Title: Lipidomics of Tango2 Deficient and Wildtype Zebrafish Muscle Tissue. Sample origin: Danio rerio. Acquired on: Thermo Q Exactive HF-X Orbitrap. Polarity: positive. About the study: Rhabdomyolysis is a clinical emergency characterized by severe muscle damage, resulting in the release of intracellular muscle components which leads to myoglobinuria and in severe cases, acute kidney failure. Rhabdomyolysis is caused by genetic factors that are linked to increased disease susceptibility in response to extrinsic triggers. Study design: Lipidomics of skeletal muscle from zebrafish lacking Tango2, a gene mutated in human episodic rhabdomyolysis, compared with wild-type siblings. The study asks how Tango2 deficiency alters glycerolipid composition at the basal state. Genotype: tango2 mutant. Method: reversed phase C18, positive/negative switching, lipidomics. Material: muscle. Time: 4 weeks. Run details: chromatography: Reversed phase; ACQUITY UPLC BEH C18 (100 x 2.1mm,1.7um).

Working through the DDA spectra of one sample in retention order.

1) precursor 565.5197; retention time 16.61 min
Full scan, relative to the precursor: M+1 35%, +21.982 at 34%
++++ (above 50% of base peak) at m/z 57.0706 [C4H9+], 71.0862 [C5H11+], 85.1018 [C6H13+], 95.0861 [C7H11+], 565.5190 [C36H69O4+ precursor].
+++ (20-50%) at m/z 81.0706 [C6H9+], 83.0861 [C6H11+], 97.1017 [C7H13+], 109.1016 [C8H13+], 282.2792.
Call: Tentative composition C36H69O4+.

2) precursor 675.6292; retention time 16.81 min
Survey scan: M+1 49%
++++ (above 50% of base peak) at m/z 57.0706 [C4H9+], 71.0863 [C5H11+], 81.0705 [C6H9+], 95.0861 [C7H11+], 675.6294 [C44H83O4+ precursor].
+++ (20-50%) at m/z 69.0706 [C5H9+], 83.0862 [C6H11+], 85.1018 [C6H13+], 97.1017 [C7H13+], 109.1017 [C8H13+].
Call: The ion is C44H83O4+. Likely class: Glycerolipids.

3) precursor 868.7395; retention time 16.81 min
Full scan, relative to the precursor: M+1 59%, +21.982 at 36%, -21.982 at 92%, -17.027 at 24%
++++ (above 50% of base peak) at m/z 81.0705 [C6H9+], 95.0859 [C7H11+], 109.1015 [C8H13+], 573.4880.
+++ (20-50%) at m/z 67.0549 [C5H7+], 93.0701 [C7H9+], 107.0859 [C8H11+], 121.1015 [C9H13+], 135.1169 [C10H15+], 595.4721 [C37H64NaO4+].
Call: The ion is C53H99NNaO6+. Another ion of the same compound would help confirm this.

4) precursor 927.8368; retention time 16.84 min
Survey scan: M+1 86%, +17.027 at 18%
++++ (above 50% of base peak) at m/z 927.8395 [C58H112NaO6+ precursor].
++ (5-20%) at m/z 71.0863 [C5H11+], 81.0706 [C6H9+], 83.0862 [C6H11+], 95.0862 [C7H11+], 573.4852 [C35H66NaO4+], 649.6167 [C42H81O4+], 671.5969 [C42H80NaO4+].
+ (below 5%) at m/z 85.1018 [C6H13+], 109.1016 [C8H13+].
Call: Tentative composition C58H112NaO6+.

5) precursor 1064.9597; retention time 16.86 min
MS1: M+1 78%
++++ (above 50% of base peak) at m/z 95.0861 [C7H11+], 769.7073 [C51H93O4+].
+++ (20-50%) at m/z 81.0705 [C6H9+], 93.0706 [C7H9+], 107.0861 [C8H11+], 109.1016 [C8H13+], 121.1013 [C9H13+], 135.1171 [C10H15+], 261.2216 [C18H29O+], 595.4724 [C39H63O4+].
Call: Ion C69H126NO6+, likely [M+NH4]+ of C69H122O6; structure open. Likely class: Glycerolipids.

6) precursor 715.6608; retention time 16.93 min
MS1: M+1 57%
++++ (above 50% of base peak) at m/z 69.0706 [C5H9+], 81.0705 [C6H9+], 83.0862 [C6H11+], 95.0861 [C7H11+], 97.1017 [C7H13+], 715.6605 [C47H87O4+ precursor].
+++ (20-50%) at m/z 55.0550 [C4H7+], 57.0706 [C4H9+], 67.0550 [C5H7+], 109.1017 [C8H13+].
Call: Ion C47H87O4+, likely [M+H-H2O]+ of C47H88O5; structure open. Likely class: Glycerolipids.

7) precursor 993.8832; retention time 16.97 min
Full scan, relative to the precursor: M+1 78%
++++ (above 50% of base peak) at m/z 993.8828 [C63H118NaO6+ precursor].
++ (5-20%) at m/z 74.0608, 711.6263 [C45H84NaO4+].
+ (below 5%) at m/z 69.0705 [C5H9+], 81.0706 [C6H9+], 83.0863 [C6H11+], 95.0860 [C7H11+], 97.1018 [C7H13+], 627.5334 [C39H72NaO4+], 689.6396.
Call: Tentative composition C63H118NaO6+.

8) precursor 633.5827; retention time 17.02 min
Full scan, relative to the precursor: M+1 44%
++++ (above 50% of base peak) at m/z 57.0706 [C4H9+], 81.0705 [C6H9+], 95.0861 [C7H11+], 633.5826 [C41H77O4+ precursor].
+++ (20-50%) at m/z 69.0706 [C5H9+], 71.0863 [C5H11+], 83.0862 [C6H11+], 85.1017 [C6H13+], 97.1018 [C7H13+], 109.1016 [C8H13+].
Call: Tentative composition C41H77O4+.
